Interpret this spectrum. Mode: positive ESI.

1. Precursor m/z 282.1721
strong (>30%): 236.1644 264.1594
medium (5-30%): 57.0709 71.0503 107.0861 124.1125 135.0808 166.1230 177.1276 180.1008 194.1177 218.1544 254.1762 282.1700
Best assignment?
Ion C15H24NO4+, likely [M+H]+ of C15H23NO4; structure open. tR 41.1 min.
Peak assignments: 57.0709 C4H9+; 71.0503 C4H7O+; 107.0861 C8H11+; 124.1125 C8H14N+; 135.0808 C9H11O+; 166.1230 C10H16NO+; 177.1276 C12H17O+; 194.1177 C11H16NO2+ (loss of C4H8O2); 218.1544 C14H20NO+ (loss of CH2O2 + H2O); 236.1644 C14H22NO2+ (loss of CH2O2); 254.1762 C14H24NO3+ (loss of CO); 264.1594 C15H22NO3+ (loss of H2O); 282.1700 C15H24NO4+ (precursor)

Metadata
Source: Streptomyces coelicolor
Acquired on: Diones UltiMate 3000
Preparation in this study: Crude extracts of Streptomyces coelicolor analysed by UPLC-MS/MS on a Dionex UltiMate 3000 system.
Title: Streptomyces data August 2019
Tags: Streptomyces
